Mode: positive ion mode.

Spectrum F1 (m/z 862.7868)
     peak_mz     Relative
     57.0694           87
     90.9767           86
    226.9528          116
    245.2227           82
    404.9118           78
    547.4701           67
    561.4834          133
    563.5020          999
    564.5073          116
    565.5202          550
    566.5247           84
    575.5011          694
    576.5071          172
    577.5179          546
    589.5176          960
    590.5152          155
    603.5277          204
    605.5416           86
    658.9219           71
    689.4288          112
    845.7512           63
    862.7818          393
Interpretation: Level 3: TG 51:2 | C54H100O6 | [M+NH4]+. Only the total of carbons and double bonds is known.
Peak assignments: m/z 862.7818 precursor; m/z 590.5152 C37H68NO4+; m/z 589.5176 C38H69O4+; m/z 577.5179 C37H69O4+; m/z 575.5011 C37H67O4+; m/z 563.5020 C36H67O4+; m/z 547.4701 C35H63O4+; m/z 57.0694 C4H9+

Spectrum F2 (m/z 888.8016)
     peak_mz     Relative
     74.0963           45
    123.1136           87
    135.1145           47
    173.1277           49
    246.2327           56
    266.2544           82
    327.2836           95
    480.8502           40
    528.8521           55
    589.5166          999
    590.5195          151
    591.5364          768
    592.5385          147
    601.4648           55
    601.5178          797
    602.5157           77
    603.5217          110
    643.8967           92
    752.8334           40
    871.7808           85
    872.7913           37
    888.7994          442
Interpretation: Level 3: TG 53:3 | C56H102O6 | [M+NH4]+.
Peak assignments: m/z 888.7994 precursor; m/z 601.5178 C39H69O4+; m/z 589.5166 C38H69O4+; m/z 74.0963 C4H12N+

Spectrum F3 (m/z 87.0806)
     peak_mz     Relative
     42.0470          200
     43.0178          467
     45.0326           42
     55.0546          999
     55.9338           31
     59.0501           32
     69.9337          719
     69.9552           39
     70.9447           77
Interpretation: Likely formula C5H10O ([M+H]+, ion C5H11O+). Class: Organooxygen compounds. Estimated probability 0.98.
Structure candidates for C5H10O [M+H]+, most likely first: 2-Pentanone, CCCC(C)=O: 0.10; PRENOL, CC(C)=CCO: 0.05; 2-penten-1-ol, CCC=CCO: 0.04; something else: 0.81
Peak assignments: m/z 55.0546 C4H7+ (CH4O lost); m/z 45.0326 C2H5O+ (C3H6 lost); m/z 43.0178 C2H3O+ (C3H8 lost)

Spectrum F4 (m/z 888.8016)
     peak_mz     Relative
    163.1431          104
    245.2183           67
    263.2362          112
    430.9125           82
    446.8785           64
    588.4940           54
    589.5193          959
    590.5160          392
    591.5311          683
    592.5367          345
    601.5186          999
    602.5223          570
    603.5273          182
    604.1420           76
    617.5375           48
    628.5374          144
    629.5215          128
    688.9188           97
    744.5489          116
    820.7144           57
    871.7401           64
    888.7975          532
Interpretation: [M+NH4]+ of TG 53:3, C56H102O6 (rule-based lipid annotation).
Peak assignments: m/z 888.7975 precursor; m/z 601.5186 C39H69O4+; m/z 591.5311 C38H71O4+; m/z 589.5193 C38H69O4+; m/z 263.2362 C18H31O+

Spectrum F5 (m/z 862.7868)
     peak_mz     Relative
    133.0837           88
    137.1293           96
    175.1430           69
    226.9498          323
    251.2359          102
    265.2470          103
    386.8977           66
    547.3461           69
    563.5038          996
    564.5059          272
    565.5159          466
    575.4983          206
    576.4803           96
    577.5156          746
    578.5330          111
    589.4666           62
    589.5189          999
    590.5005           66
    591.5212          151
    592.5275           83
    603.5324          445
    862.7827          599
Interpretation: Lipid: TG 51:2 (C54H100O6, [M+NH4]+).
Peak assignments: m/z 862.7827 precursor; m/z 603.5324 C39H71O4+; m/z 592.5275 C37H70NO4+; m/z 589.5189 C38H69O4+; m/z 577.5156 C37H69O4+; m/z 565.5159 C36H69O4+; m/z 563.5038 C36H67O4+; m/z 251.2359 C17H31O+

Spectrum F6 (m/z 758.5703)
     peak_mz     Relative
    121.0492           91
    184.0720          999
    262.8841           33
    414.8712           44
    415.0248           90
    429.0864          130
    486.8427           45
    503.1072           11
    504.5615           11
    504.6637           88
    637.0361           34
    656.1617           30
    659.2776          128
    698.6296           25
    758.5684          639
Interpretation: Lipid: PC 34:2 (C42H80NO8P, [M+H]+).
Peak assignments: m/z 758.5684 precursor; m/z 184.0720 C5H15NO4P+; m/z 121.0492 C4H9O4+

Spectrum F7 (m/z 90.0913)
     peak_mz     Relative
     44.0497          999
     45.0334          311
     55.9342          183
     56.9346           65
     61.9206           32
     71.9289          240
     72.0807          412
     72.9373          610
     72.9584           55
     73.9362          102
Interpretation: Likely formula C4H11NO ([M+H]+, ion C4H12NO+). Class: Organonitrogen compounds. Estimated probability 0.99.
Structure candidates for C4H11NO [M+H]+, most likely first: 2-(ethylamino)ethanol, CCNCCO: 0.34; Dimethylethanolamine, CN(C)CCO: 0.19; something else: 0.47
Peak assignments: m/z 72.0807 C4H10N+ (H2O lost); m/z 45.0334 C2H5O+ (C2H7N lost); m/z 44.0497 C2H6N+ (C2H6O lost)

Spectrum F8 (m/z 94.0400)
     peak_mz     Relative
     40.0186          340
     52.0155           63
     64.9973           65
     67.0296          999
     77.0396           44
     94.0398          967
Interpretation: Likely formula C4H3N3 ([M+H]+, ion C4H4N3+). Estimated probability 0.99.
Structure candidates for C4H3N3 [M+H]+, most likely first: 1H-imidazole-5-carbonitrile, N#Cc1cnc[nH]1: 0.08; 2-(aminomethylidene)propanedinitrile, N#CC(C#N)=CN: 0.07; something else: 0.85
Peak assignments: m/z 94.0398 precursor; m/z 67.0296 C3H3N2+ (HCN lost); m/z 40.0186 C2H2N+ (C2H2N2 lost)

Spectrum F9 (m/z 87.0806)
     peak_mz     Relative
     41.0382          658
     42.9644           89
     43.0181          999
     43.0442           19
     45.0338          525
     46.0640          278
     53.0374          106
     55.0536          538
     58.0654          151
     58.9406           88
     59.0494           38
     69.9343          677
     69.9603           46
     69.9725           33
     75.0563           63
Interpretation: Likely formula C5H10O ([M+H]+, ion C5H11O+). Class: Organooxygen compounds. Estimated probability 0.95.
Structure candidates for C5H10O [M+H]+, most likely first: 2-Pentanone, CCCC(C)=O: 0.09; PRENOL, CC(C)=CCO: 0.05; 2-penten-1-ol, CCC=CCO: 0.04; something else: 0.82
Peak assignments: m/z 55.0536 C4H7+ (CH4O lost); m/z 45.0338 C2H5O+ (C3H6 lost); m/z 43.0181 C2H3O+ (C3H8 lost); m/z 41.0382 C3H5+ (C2H6O lost)

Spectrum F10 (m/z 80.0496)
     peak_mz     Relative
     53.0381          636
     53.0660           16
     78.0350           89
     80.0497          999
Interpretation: Composition C5H6N+; not identified further. Class: Pyridines and derivatives. Estimated probability 0.92.
Peak assignments: m/z 80.0497 precursor; m/z 53.0381 C4H5+ (HCN lost)

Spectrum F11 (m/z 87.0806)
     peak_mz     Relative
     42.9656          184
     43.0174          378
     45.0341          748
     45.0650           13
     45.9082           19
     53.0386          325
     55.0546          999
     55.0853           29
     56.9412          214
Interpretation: Likely formula C5H10O ([M+H]+, ion C5H11O+). Class: Organooxygen compounds. Estimated probability 0.98.
Structure candidates for C5H10O [M+H]+, most likely first: 2-Pentanone, CCCC(C)=O: 0.17; Isovaleraldehyde, CC(C)CC=O: 0.04; 2-penten-1-ol, CCC=CCO: 0.03; something else: 0.76
Peak assignments: m/z 55.0546 C4H7+ (CH4O lost); m/z 53.0386 C4H5+ (CH6O lost); m/z 45.0341 C2H5O+ (C3H6 lost); m/z 43.0174 C2H3O+ (C3H8 lost)

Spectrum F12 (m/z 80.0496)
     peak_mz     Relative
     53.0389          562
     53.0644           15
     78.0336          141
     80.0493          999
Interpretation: Composition C5H6N+; not identified further. Estimated probability 1.00.
Peak assignments: m/z 80.0493 precursor; m/z 53.0389 C4H5+ (HCN lost)

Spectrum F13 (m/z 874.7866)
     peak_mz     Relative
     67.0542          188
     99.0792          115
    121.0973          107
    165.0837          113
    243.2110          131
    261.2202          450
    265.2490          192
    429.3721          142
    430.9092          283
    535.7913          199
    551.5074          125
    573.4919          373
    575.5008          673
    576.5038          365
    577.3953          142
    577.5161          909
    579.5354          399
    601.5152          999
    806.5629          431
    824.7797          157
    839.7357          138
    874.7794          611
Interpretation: Level 3: TG 52:3 | C55H100O6 | [M+NH4]+.
Peak assignments: m/z 874.7794 precursor; m/z 601.5152 C39H69O4+; m/z 579.5354 C37H71O4+; m/z 577.5161 C37H69O4+; m/z 575.5008 C37H67O4+; m/z 429.3721 C29H49O2+; m/z 261.2202 C18H29O+; m/z 243.2110 C18H27+; m/z 67.0542 C5H7+

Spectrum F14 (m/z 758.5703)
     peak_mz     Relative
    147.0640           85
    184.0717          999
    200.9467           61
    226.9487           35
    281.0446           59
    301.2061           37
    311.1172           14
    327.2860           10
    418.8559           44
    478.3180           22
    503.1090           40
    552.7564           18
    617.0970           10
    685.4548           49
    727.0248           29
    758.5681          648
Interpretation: phosphatidylcholine; PC 34:2; C42H80NO8P; [M+H]+.
Peak assignments: m/z 758.5681 precursor; m/z 184.0717 C9H12O4+•; m/z 147.0640 C6H11O4+

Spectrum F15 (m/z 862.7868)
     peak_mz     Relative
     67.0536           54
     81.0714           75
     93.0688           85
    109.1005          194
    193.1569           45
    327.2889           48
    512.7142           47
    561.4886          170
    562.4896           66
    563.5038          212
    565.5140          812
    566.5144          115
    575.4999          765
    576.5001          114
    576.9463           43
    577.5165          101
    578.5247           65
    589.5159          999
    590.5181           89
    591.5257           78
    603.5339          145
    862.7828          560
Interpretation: [M+NH4]+ of TG 51:2, C54H100O6 (rule-based lipid annotation).
Peak assignments: m/z 862.7828 precursor; m/z 603.5339 C39H71O4+; m/z 589.5159 C38H69O4+; m/z 577.5165 C37H69O4+; m/z 575.4999 C37H67O4+; m/z 563.5038 C36H67O4+; m/z 561.4886 C36H65O4+; m/z 327.2889 C20H39O3+; m/z 109.1005 C8H13+; m/z 93.0688 C7H9+; m/z 67.0536 C5H7+

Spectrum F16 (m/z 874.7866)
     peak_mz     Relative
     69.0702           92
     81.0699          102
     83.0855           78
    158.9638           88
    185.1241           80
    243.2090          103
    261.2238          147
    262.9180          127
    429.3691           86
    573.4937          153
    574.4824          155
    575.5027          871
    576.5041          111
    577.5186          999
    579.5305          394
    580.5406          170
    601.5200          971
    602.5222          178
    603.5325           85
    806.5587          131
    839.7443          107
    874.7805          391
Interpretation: Lipid: TG 52:3 (C55H100O6, [M+NH4]+). Sum composition; the individual chains are not resolved.
Peak assignments: m/z 874.7805 precursor; m/z 839.7443 C55H99O5+ (H2O + NH3 lost); m/z 603.5325 C39H71O4+; m/z 601.5200 C39H69O4+; m/z 577.5186 C37H69O4+; m/z 575.5027 C37H67O4+; m/z 574.4824 C36H64NO4+; m/z 83.0855 C6H11+; m/z 81.0699 C6H9+; m/z 69.0702 C5H9+

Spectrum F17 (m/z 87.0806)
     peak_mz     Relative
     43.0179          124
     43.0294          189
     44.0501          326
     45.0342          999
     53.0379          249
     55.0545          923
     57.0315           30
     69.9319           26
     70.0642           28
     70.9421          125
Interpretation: Likely formula C5H10O ([M+H]+, ion C5H11O+). Class: Organooxygen compounds. Estimated probability 0.97.
Structure candidates for C5H10O [M+H]+, most likely first: 2-Pentanone, CCCC(C)=O: 0.17; Isovaleraldehyde, CC(C)CC=O: 0.04; 2-penten-1-ol, CCC=CCO: 0.03; something else: 0.76
Peak assignments: m/z 55.0545 C4H7+ (CH4O lost); m/z 53.0379 C4H5+ (CH6O lost); m/z 45.0342 C2H5O+ (C3H6 lost); m/z 43.0179 C2H3O+ (C3H8 lost)

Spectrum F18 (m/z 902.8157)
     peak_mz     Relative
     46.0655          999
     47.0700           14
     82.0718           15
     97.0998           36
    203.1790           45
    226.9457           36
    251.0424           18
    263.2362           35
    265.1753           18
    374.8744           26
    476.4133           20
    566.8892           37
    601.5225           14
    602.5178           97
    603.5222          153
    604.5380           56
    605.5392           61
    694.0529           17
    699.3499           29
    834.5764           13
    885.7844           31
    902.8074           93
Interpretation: Composition C57H108NO6+; not identified further. Class: Glycerolipids. Estimated probability 0.96.
Peak assignments: m/z 902.8074 precursor; m/z 603.5222 C38H69NO4+•; m/z 203.1790 C15H23+

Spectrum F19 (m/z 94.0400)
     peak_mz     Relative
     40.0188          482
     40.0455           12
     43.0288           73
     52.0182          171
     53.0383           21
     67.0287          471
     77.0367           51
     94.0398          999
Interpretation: Likely formula C4H3N3 ([M+H]+, ion C4H4N3+). Estimated probability 0.98.
Structure candidates for C4H3N3 [M+H]+, most likely first: 1H-imidazole-5-carbonitrile, N#Cc1cnc[nH]1: 0.08; 2-(aminomethylidene)propanedinitrile, N#CC(C#N)=CN: 0.07; something else: 0.85
Peak assignments: m/z 94.0398 precursor; m/z 67.0287 C3H3N2+ (HCN lost); m/z 52.0182 C3H2N+ (CH2N2 lost); m/z 40.0188 C2H2N+ (C2H2N2 lost)

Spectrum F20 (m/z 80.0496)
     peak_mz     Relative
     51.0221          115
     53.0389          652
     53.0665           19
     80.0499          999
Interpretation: Composition C5H6N+; not identified further. Estimated probability 0.98.
Peak assignments: m/z 80.0499 precursor; m/z 53.0389 C4H5+ (HCN lost); m/z 51.0221 C4H3+ (CH3N lost)

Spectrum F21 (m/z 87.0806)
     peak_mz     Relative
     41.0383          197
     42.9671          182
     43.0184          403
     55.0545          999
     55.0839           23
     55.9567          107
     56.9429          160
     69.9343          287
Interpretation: Likely formula C5H10O ([M+H]+, ion C5H11O+). Class: Organooxygen compounds. Estimated probability 0.95.
Structure candidates for C5H10O [M+H]+, most likely first: 2-Pentanone, CCCC(C)=O: 0.09; PRENOL, CC(C)=CCO: 0.05; 2-penten-1-ol, CCC=CCO: 0.04; something else: 0.82
Peak assignments: m/z 55.0545 C4H7+ (CH4O lost); m/z 43.0184 C2H3O+ (C3H8 lost); m/z 41.0383 C3H5+ (C2H6O lost)

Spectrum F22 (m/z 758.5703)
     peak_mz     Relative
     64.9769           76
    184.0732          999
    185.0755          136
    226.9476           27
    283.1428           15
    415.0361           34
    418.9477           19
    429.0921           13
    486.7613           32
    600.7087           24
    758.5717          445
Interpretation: PC 34:2, C42H80NO8P, [M+H]+; phosphatidylcholine by its class-specific fragments. Only the total of carbons and double bonds is known.
Peak assignments: m/z 758.5717 precursor; m/z 184.0732 C5H15NO4P+

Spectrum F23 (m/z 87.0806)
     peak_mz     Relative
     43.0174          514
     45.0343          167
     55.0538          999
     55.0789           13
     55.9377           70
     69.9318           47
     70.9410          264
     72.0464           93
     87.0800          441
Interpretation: Likely formula C5H10O ([M+H]+, ion C5H11O+). Class: Organooxygen compounds. Estimated probability 0.95.
Peak assignments: m/z 87.0800 precursor; m/z 55.0538 C4H7+ (CH4O lost); m/z 45.0343 C2H5O+ (C3H6 lost); m/z 43.0174 C2H3O+ (C3H8 lost)

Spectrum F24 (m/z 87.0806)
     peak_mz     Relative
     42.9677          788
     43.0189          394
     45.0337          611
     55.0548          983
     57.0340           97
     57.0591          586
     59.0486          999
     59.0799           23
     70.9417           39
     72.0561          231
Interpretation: Likely formula C5H10O ([M+H]+, ion C5H11O+). Estimated probability 0.97.
Structure candidates for C5H10O [M+H]+, most likely first: 2-Pentanone, CCCC(C)=O: 0.21; 3-Pentanone, CCC(=O)CC: 0.04; 2-methylbutanal, CCC(C)C=O: 0.03; something else: 0.72
Peak assignments: m/z 59.0486 C3H7O+ (C2H4 lost); m/z 57.0340 C3H5O+ (C2H6 lost); m/z 55.0548 C4H7+ (CH4O lost); m/z 45.0337 C2H5O+ (C3H6 lost)

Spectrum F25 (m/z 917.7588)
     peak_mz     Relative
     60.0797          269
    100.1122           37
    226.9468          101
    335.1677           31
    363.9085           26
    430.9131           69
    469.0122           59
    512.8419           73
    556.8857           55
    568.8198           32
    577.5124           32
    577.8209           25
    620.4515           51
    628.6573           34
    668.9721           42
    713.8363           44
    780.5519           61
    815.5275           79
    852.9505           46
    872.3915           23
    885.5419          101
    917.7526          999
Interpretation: Unassigned.

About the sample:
Organism or sample type: Homo sapiens
MS platform: 6545 Q-TOF LC/MS
Project: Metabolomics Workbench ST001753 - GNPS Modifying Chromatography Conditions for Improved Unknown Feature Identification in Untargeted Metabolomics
